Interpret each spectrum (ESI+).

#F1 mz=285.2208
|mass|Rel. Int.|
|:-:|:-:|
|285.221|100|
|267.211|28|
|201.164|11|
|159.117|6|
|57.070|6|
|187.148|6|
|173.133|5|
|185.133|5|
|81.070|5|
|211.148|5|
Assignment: Ion formula C20H29O+; adduct and structure open. Estimated probability 1.00. Retention time: 16.5 min.
Annotated peaks: 57.070 = C4H9+; 81.070 = C6H9+; 159.117 = C12H15+; 173.133 = C13H17+; 185.133 = C14H17+; 187.148 = C14H19+ (loss of C6H10O); 201.164 = C15H21+ (loss of C5H8O); 211.148 = C16H19+ (loss of C4H10O); 267.211 = C20H27+ (loss of H2O); 285.221 = C20H29O+ (precursor)

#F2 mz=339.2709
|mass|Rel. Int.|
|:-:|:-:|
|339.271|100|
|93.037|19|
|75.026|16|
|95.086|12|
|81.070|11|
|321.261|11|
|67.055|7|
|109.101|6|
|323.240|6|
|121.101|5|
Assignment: Formula only (level 4): ion C21H39OS+; adduct uncertain. Retention time: 16.3 min.
Annotated peaks: 67.055 = C5H7+; 75.026 = C3H7S+; 81.070 = C6H9+; 93.037 = C3H9OS+; 95.086 = C7H11+; 109.101 = C8H13+; 121.101 = C9H13+; 321.261 = C21H37S+ (loss of H2O); 323.240 = C20H35OS+ (loss of CH4); 339.271 = C21H39OS+ (precursor)

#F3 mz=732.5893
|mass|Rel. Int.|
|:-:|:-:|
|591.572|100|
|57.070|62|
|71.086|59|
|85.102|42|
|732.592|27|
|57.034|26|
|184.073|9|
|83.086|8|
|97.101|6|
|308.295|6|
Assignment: Ion formula C41H83NO7P+; adduct and structure open. Likely class: Glycerophospholipids. Estimated probability 0.98. Retention time: 16.7 min.
Annotated peaks: 57.034 = C3H5O+; 57.070 = C4H9+; 71.086 = C5H11+; 83.086 = C6H11+; 85.102 = C6H13+; 97.101 = C7H13+; 184.073 = C5H15NO4P+; 308.295 = C20H38NO+; 591.572 = C39H75O3+; 732.592 = C41H83NO7P+ (precursor)

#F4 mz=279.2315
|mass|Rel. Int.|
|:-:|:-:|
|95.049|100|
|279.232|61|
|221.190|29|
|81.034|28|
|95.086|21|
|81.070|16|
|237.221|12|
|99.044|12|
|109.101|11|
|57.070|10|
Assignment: Ion formula C18H31O2+; adduct and structure open. Estimated probability 0.99. Retention time: 16.4 min.
Annotated peaks: 57.070 = C4H9+; 81.034 = C5H5O+; 81.070 = C6H9+; 95.049 = C6H7O+; 95.086 = C7H11+; 99.044 = C5H7O2+; 109.101 = C8H13+; 221.190 = C15H25O+ (loss of C3H6O); 237.221 = C16H29O+ (loss of C2H2O); 279.232 = C18H31O2+ (precursor)

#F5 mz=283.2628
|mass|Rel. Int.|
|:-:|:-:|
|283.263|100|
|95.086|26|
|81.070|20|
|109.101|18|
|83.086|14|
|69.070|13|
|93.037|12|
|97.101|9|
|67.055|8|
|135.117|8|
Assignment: Likely formula C18H34O2 ([M+H]+, ion C18H35O2+). Estimated probability 0.81. Retention time: 16.2 min.
Annotated peaks: 67.055 = C5H7+; 69.070 = C5H9+; 81.070 = C6H9+; 83.086 = C6H11+; 95.086 = C7H11+; 97.101 = C7H13+; 109.101 = C8H13+; 135.117 = C10H15+; 283.263 = C18H35O2+ (precursor)

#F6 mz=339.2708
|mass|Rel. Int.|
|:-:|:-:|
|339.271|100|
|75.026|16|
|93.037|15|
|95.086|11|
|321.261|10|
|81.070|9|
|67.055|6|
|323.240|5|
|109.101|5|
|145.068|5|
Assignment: The ion is best explained as C21H39OS+. Retention time: 16.5 min.
Annotated peaks: 67.055 = C5H7+; 75.026 = C3H7S+; 81.070 = C6H9+; 93.037 = C3H9OS+; 95.086 = C7H11+; 109.101 = C8H13+; 145.068 = C7H13OS+; 321.261 = C21H37S+ (loss of H2O); 323.240 = C20H35OS+ (loss of CH4); 339.271 = C21H39OS+ (precursor)

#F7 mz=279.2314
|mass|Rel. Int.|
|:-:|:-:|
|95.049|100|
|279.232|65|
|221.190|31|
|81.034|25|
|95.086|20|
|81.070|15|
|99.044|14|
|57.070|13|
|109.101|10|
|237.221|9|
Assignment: Ion formula C18H31O2+; adduct and structure open. Estimated probability 0.99. Retention time: 16.3 min.
Annotated peaks: 57.070 = C4H9+; 81.034 = C5H5O+; 81.070 = C6H9+; 95.049 = C6H7O+; 95.086 = C7H11+; 99.044 = C5H7O2+; 109.101 = C8H13+; 221.190 = C15H25O+ (loss of C3H6O); 237.221 = C16H29O+ (loss of C2H2O); 279.232 = C18H31O2+ (precursor)

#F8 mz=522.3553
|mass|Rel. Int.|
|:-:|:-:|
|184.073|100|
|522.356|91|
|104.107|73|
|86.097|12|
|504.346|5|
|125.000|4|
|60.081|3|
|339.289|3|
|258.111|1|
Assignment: Level 3: LPC 18:1 | C26H52NO7P | [M+H]+. Retention time: 16.2 min.
Annotated peaks: 86.097 = C5H12N+; 104.107 = C5H14NO+; 184.073 = C5H15NO4P+; 504.346 = C26H51NO6P+ (loss of H2O); 522.356 = C26H53NO7P+ (precursor)

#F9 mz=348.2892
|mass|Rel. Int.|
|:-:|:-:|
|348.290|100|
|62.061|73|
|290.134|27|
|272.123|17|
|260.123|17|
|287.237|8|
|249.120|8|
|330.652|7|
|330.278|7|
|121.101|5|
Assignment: Level 3: NAE 20:4 | C22H37NO2 | [M+H]+. Retention time: 16.2 min.
Annotated peaks: 62.061 = C2H8NO+; 121.101 = C9H13+; 287.237 = C20H31O+ (loss of C2H7NO); 330.278 = C22H36NO+ (loss of H2O); 348.290 = C22H38NO2+ (precursor)

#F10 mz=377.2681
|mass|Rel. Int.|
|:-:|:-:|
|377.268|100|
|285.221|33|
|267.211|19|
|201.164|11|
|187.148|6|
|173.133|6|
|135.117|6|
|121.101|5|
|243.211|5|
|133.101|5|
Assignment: Ion formula C23H37O4+; adduct and structure open. Estimated probability 1.00. Retention time: 16.4 min.
Annotated peaks: 121.101 = C9H13+; 133.101 = C10H13+; 135.117 = C10H15+; 173.133 = C13H17+; 187.148 = C14H19+; 201.164 = C15H21+; 243.211 = C18H27+; 267.211 = C20H27+; 285.221 = C20H29O+ (loss of C3H8O3); 377.268 = C23H37O4+ (precursor)

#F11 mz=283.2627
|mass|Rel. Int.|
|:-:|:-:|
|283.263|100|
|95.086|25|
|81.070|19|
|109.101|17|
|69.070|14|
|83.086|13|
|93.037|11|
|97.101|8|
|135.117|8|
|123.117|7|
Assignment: Likely formula C18H34O2 ([M+H]+, ion C18H35O2+). Estimated probability 0.81. Retention time: 16.3 min.
Annotated peaks: 69.070 = C5H9+; 81.070 = C6H9+; 83.086 = C6H11+; 95.086 = C7H11+; 97.101 = C7H13+; 109.101 = C8H13+; 123.117 = C9H15+; 135.117 = C10H15+; 283.263 = C18H35O2+ (precursor)

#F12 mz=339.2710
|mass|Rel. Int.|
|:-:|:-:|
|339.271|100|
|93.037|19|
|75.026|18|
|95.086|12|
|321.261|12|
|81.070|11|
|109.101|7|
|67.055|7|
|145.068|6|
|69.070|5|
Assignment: The ion is best explained as C21H39OS+. Retention time: 16.2 min.
Annotated peaks: 67.055 = C5H7+; 69.070 = C5H9+; 75.026 = C3H7S+; 81.070 = C6H9+; 93.037 = C3H9OS+; 95.086 = C7H11+; 109.101 = C8H13+; 145.068 = C7H13OS+; 321.261 = C21H37S+ (loss of H2O); 339.271 = C21H39OS+ (precursor)

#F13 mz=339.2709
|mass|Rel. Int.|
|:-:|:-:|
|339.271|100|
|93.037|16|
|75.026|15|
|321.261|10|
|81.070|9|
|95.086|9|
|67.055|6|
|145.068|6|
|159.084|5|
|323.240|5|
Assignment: Level 4: C21H39OS+. Retention time: 16.7 min.
Annotated peaks: 67.055 = C5H7+; 75.026 = C3H7S+; 81.070 = C6H9+; 93.037 = C3H9OS+; 95.086 = C7H11+; 145.068 = C7H13OS+; 159.084 = C8H15OS+; 321.261 = C21H37S+ (loss of H2O); 323.240 = C20H35OS+ (loss of CH4); 339.271 = C21H39OS+ (precursor)

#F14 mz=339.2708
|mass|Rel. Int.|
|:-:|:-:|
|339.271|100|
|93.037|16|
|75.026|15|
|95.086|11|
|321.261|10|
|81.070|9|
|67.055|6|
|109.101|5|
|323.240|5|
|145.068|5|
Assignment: Precursor ion composition C21H39OS+; no structure assigned. Retention time: 16.6 min.
Annotated peaks: 67.055 = C5H7+; 75.026 = C3H7S+; 81.070 = C6H9+; 93.037 = C3H9OS+; 95.086 = C7H11+; 109.101 = C8H13+; 145.068 = C7H13OS+; 321.261 = C21H37S+ (loss of H2O); 323.240 = C20H35OS+ (loss of CH4); 339.271 = C21H39OS+ (precursor)

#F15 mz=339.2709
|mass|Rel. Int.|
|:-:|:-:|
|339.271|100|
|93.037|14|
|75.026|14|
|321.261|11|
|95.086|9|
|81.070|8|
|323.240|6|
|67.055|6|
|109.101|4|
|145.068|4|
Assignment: The ion is best explained as C21H39OS+. Retention time: 16.8 min.
Annotated peaks: 67.055 = C5H7+; 75.026 = C3H7S+; 81.070 = C6H9+; 93.037 = C3H9OS+; 95.086 = C7H11+; 109.101 = C8H13+; 145.068 = C7H13OS+; 321.261 = C21H37S+ (loss of H2O); 323.240 = C20H35OS+ (loss of CH4); 339.271 = C21H39OS+ (precursor)

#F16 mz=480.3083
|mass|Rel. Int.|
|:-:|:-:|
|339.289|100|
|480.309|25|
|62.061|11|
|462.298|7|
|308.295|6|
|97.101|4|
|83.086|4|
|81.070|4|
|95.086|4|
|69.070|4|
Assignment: lysophosphatidylethanolamine; LPE 18:1; C23H46NO7P; [M+H]+. The chain is known only by its carbons and double bonds. Retention time: 16.3 min.
Annotated peaks: 62.061 = C2H8NO+; 97.101 = C7H13+; 308.295 = C20H38NO+; 339.289 = C21H39O3+; 462.298 = C23H45NO6P+ (loss of H2O); 480.309 = C23H47NO7P+ (precursor)

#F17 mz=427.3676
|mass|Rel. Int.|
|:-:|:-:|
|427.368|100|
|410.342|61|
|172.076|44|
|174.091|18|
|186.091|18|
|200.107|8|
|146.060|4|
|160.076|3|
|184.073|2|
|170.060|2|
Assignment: Likely formula C28H46N2O ([M+H]+, ion C28H47N2O+). Estimated probability 0.70. Retention time: 16.4 min.
Annotated peaks: 146.060 = C9H8NO+; 160.076 = C10H10NO+; 172.076 = C11H10NO+; 174.091 = C11H12NO+; 186.091 = C12H12NO+; 200.107 = C13H14NO+; 410.342 = C28H44NO+ (loss of NH3); 427.368 = C28H47N2O+ (precursor)

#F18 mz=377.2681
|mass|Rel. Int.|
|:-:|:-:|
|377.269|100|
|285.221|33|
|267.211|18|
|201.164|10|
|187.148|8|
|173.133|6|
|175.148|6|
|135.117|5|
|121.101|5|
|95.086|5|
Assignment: Ion formula C23H37O4+; adduct and structure open. Estimated probability 1.00. Retention time: 16.5 min.
Annotated peaks: 95.086 = C7H11+; 121.101 = C9H13+; 135.117 = C10H15+; 173.133 = C13H17+; 175.148 = C13H19+; 187.148 = C14H19+; 201.164 = C15H21+; 267.211 = C20H27+; 285.221 = C20H29O+ (loss of C3H8O3); 377.269 = C23H37O4+ (precursor)

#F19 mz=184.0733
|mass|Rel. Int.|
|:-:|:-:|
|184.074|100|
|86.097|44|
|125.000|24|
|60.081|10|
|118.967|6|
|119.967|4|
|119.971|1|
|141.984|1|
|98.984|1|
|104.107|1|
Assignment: Ion formula C5H15NO4P+; adduct and structure open. May be an in-source fragment. Estimated probability 1.00. Retention time: 16.8 min.
Annotated peaks: 60.081 = C3H10N+; 86.097 = C5H12N+ (loss of H3PO4); 125.000 = C2H6O4P+ (loss of C3H9N); 184.074 = C5H15NO4P+ (precursor)

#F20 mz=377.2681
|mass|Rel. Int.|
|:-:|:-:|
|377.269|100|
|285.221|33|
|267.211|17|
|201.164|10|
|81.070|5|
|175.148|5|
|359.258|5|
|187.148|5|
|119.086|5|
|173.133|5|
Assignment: Ion formula C23H37O4+; adduct and structure open. Estimated probability 1.00. Retention time: 16.3 min.
Annotated peaks: 81.070 = C6H9+; 119.086 = C9H11+; 173.133 = C13H17+; 175.148 = C13H19+; 187.148 = C14H19+; 201.164 = C15H21+; 267.211 = C20H27+; 285.221 = C20H29O+ (loss of C3H8O3); 359.258 = C23H35O3+ (loss of H2O); 377.269 = C23H37O4+ (precursor)

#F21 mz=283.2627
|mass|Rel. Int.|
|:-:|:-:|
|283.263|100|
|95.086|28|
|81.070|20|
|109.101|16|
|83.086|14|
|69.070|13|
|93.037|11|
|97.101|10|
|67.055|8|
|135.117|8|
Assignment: Likely formula C18H34O2 ([M+H]+, ion C18H35O2+). Estimated probability 0.81. Retention time: 16.3 min.
Annotated peaks: 67.055 = C5H7+; 69.070 = C5H9+; 81.070 = C6H9+; 83.086 = C6H11+; 95.086 = C7H11+; 97.101 = C7H13+; 109.101 = C8H13+; 135.117 = C10H15+; 283.263 = C18H35O2+ (precursor)

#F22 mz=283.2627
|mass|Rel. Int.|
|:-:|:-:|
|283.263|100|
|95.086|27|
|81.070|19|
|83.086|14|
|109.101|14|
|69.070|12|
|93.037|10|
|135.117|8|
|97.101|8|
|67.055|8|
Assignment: Likely formula C18H34O2 ([M+H]+, ion C18H35O2+). Estimated probability 0.81. Retention time: 16.4 min.
Annotated peaks: 67.055 = C5H7+; 69.070 = C5H9+; 81.070 = C6H9+; 83.086 = C6H11+; 95.086 = C7H11+; 97.101 = C7H13+; 109.101 = C8H13+; 135.117 = C10H15+; 283.263 = C18H35O2+ (precursor)

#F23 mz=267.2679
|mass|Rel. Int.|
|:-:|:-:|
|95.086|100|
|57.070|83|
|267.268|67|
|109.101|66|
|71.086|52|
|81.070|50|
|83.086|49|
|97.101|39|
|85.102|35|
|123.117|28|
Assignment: Ion formula C18H35O+; adduct and structure open. Estimated probability 1.00. Retention time: 16.8 min.
Ranked candidates for C18H34O [M+H]+: octadec-1-yn-3-ol, C#CC(O)CCCCCCCCCCCCCCC (5%); octadec-1-en-5-one, C=CCCC(=O)CCCCCCCCCCCCC (5%); octadec-17-en-6-one, C=CCCCCCCCCCCC(=O)CCCCC (4%); none of these (86%)
Annotated peaks: 57.070 = C4H9+; 71.086 = C5H11+; 81.070 = C6H9+; 83.086 = C6H11+; 85.102 = C6H13+; 95.086 = C7H11+; 97.101 = C7H13+; 109.101 = C8H13+; 123.117 = C9H15+; 267.268 = C18H35O+ (precursor)

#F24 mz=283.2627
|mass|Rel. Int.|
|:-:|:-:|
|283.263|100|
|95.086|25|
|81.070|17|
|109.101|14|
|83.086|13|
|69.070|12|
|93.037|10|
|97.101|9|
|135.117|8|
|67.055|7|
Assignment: Ion formula C18H35O2+; adduct and structure open. Estimated probability 1.00. Retention time: 16.8 min.
Annotated peaks: 67.055 = C5H7+; 69.070 = C5H9+; 81.070 = C6H9+; 83.086 = C6H11+; 95.086 = C7H11+; 97.101 = C7H13+; 109.101 = C8H13+; 135.117 = C10H15+; 283.263 = C18H35O2+ (precursor)

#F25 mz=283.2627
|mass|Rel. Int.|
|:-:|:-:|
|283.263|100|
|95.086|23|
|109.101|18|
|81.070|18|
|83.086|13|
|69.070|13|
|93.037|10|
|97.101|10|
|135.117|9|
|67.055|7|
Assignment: Likely formula C18H34O2 ([M+H]+, ion C18H35O2+). Estimated probability 0.81. Retention time: 16.7 min.
Annotated peaks: 67.055 = C5H7+; 69.070 = C5H9+; 81.070 = C6H9+; 83.086 = C6H11+; 95.086 = C7H11+; 97.101 = C7H13+; 109.101 = C8H13+; 135.117 = C10H15+; 283.263 = C18H35O2+ (precursor)

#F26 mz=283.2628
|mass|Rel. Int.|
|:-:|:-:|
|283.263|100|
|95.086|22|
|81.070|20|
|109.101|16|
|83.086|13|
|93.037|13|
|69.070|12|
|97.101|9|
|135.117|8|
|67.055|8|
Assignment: Likely formula C18H34O2 ([M+H]+, ion C18H35O2+). Estimated probability 0.81. Retention time: 16.5 min.
Annotated peaks: 67.055 = C5H7+; 69.070 = C5H9+; 81.070 = C6H9+; 83.086 = C6H11+; 95.086 = C7H11+; 97.101 = C7H13+; 109.101 = C8H13+; 135.117 = C10H15+; 283.263 = C18H35O2+ (precursor)

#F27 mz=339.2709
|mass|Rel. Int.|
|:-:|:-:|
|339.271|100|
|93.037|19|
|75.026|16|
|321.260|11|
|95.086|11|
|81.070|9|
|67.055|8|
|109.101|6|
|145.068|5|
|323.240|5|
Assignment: Precursor ion composition C21H39OS+; no structure assigned. Retention time: 16.4 min.
Annotated peaks: 67.055 = C5H7+; 75.026 = C3H7S+; 81.070 = C6H9+; 93.037 = C3H9OS+; 95.086 = C7H11+; 109.101 = C8H13+; 145.068 = C7H13OS+; 321.260 = C21H37S+ (loss of H2O); 323.240 = C20H35OS+ (loss of CH4); 339.271 = C21H39OS+ (precursor)

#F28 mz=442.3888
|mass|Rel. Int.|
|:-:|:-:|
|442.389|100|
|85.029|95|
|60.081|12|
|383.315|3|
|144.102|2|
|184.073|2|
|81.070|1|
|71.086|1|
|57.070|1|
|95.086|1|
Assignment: CAR 19:0, C26H51NO4, [M+H]+; acylcarnitine by its class-specific fragments. Retention time: 16.5 min.
Annotated peaks: 60.081 = C3H10N+; 85.029 = C4H5O2+; 442.389 = C26H52NO4+ (precursor)

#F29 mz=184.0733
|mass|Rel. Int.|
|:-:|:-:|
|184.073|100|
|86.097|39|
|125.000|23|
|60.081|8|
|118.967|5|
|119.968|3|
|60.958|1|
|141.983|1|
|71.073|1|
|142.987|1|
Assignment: Ion formula C5H15NO4P+; adduct and structure open. Likely class: Organonitrogen compounds. May be an in-source fragment. Estimated probability 1.00. Retention time: 16.2 min.
Annotated peaks: 60.081 = C3H10N+; 86.097 = C5H12N+ (loss of H3PO4); 125.000 = C2H6O4P+ (loss of C3H9N); 184.073 = C5H15NO4P+ (precursor)

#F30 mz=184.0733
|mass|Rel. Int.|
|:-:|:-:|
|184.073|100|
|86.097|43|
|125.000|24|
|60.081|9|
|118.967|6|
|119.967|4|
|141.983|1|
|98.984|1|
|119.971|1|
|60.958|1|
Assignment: Ion formula C5H15NO4P+; adduct and structure open. Likely class: Organonitrogen compounds. Estimated probability 1.00. Retention time: 16.6 min.
Annotated peaks: 60.081 = C3H10N+; 86.097 = C5H12N+ (loss of H3PO4); 125.000 = C2H6O4P+ (loss of C3H9N); 184.073 = C5H15NO4P+ (precursor)

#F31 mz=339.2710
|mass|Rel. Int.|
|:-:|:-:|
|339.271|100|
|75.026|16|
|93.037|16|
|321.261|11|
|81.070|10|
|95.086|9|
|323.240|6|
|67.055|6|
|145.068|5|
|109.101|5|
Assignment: Precursor ion composition C21H39OS+; no structure assigned. Retention time: 16.8 min.
Annotated peaks: 67.055 = C5H7+; 75.026 = C3H7S+; 81.070 = C6H9+; 93.037 = C3H9OS+; 95.086 = C7H11+; 109.101 = C8H13+; 145.068 = C7H13OS+; 321.261 = C21H37S+ (loss of H2O); 323.240 = C20H35OS+ (loss of CH4); 339.271 = C21H39OS+ (precursor)

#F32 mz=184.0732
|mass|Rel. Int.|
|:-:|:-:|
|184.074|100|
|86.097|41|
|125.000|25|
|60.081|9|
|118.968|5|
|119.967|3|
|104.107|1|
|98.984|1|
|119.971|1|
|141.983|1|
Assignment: Ion formula C5H15NO4P+; adduct and structure open. May be an in-source fragment. Estimated probability 1.00. Retention time: 16.7 min.
Annotated peaks: 60.081 = C3H10N+; 86.097 = C5H12N+ (loss of H3PO4); 125.000 = C2H6O4P+ (loss of C3H9N); 184.074 = C5H15NO4P+ (precursor)

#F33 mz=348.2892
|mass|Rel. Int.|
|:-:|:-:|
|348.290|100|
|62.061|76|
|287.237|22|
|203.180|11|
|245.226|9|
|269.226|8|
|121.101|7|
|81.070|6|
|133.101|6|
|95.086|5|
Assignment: [M+H]+ of NAE 20:4, C22H37NO2 (rule-based lipid annotation). Retention time: 16.6 min.
Annotated peaks: 62.061 = C2H8NO+; 81.070 = C6H9+; 95.086 = C7H11+; 121.101 = C9H13+; 133.101 = C10H13+; 203.180 = C15H23+; 245.226 = C18H29+; 269.226 = C20H29+ (loss of C2H9NO2); 287.237 = C20H31O+ (loss of C2H7NO); 348.290 = C22H38NO2+ (precursor)

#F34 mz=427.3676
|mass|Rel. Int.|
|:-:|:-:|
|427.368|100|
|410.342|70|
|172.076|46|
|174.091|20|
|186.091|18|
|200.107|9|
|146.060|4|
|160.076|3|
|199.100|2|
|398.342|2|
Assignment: Likely formula C28H46N2O ([M+H]+, ion C28H47N2O+). Estimated probability 0.70. Retention time: 16.2 min.
Annotated peaks: 146.060 = C9H8NO+; 160.076 = C10H10NO+; 172.076 = C11H10NO+; 174.091 = C11H12NO+; 186.091 = C12H12NO+; 200.107 = C13H14NO+; 410.342 = C28H44NO+ (loss of NH3); 427.368 = C28H47N2O+ (precursor)

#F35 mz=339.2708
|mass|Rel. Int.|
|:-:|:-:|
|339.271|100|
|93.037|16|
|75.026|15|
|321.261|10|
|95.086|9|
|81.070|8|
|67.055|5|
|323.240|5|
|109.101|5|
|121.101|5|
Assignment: Level 4: C21H39OS+. Retention time: 16.7 min.
Annotated peaks: 67.055 = C5H7+; 75.026 = C3H7S+; 81.070 = C6H9+; 93.037 = C3H9OS+; 95.086 = C7H11+; 109.101 = C8H13+; 121.101 = C9H13+; 321.261 = C21H37S+ (loss of H2O); 323.240 = C20H35OS+ (loss of CH4); 339.271 = C21H39OS+ (precursor)

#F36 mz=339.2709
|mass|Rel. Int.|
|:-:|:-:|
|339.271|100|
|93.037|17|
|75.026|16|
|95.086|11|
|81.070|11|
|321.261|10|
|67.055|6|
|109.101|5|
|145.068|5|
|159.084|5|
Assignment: Precursor ion composition C21H39OS+; no structure assigned. Retention time: 16.4 min.
Annotated peaks: 67.055 = C5H7+; 75.026 = C3H7S+; 81.070 = C6H9+; 93.037 = C3H9OS+; 95.086 = C7H11+; 109.101 = C8H13+; 145.068 = C7H13OS+; 159.084 = C8H15OS+; 321.261 = C21H37S+ (loss of H2O); 339.271 = C21H39OS+ (precursor)

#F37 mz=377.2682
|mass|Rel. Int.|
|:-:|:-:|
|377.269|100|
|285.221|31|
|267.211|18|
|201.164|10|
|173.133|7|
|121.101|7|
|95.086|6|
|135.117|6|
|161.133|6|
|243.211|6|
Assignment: Ion formula C23H37O4+; adduct and structure open. Estimated probability 1.00. Retention time: 16.4 min.
Annotated peaks: 95.086 = C7H11+; 121.101 = C9H13+; 135.117 = C10H15+; 161.133 = C12H17+; 173.133 = C13H17+; 201.164 = C15H21+; 243.211 = C18H27+; 267.211 = C20H27+; 285.221 = C20H29O+ (loss of C3H8O3); 377.269 = C23H37O4+ (precursor)

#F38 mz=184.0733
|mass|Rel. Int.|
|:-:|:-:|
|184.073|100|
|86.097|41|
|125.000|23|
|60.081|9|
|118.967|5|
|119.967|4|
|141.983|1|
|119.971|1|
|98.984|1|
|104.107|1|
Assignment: Ion formula C5H15NO4P+; adduct and structure open. Likely class: Organonitrogen compounds. Estimated probability 1.00. Retention time: 16.5 min.
Annotated peaks: 60.081 = C3H10N+; 86.097 = C5H12N+ (loss of H3PO4); 125.000 = C2H6O4P+ (loss of C3H9N); 184.073 = C5H15NO4P+ (precursor)

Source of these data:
Species: Caenorhabditis elegans
Mass spectrometer: Q Exactive HF
Preparation in this study: Lyophilized worm pellets or media extracted with methanol, dried, resuspended in methanol. Hypersil GOLD C18 UHPLC, water-acetonitrile with formic acid, Q Exactive HF, ESI positive, MS2 top10.
Genotype: wild type
Method: positive mode, MS2 top10
Material: worm body (endo-metabolome)
Strain: N2 (wild type)
Dataset: Serotonin biosynthesis and metabolism in C. elegans
Repository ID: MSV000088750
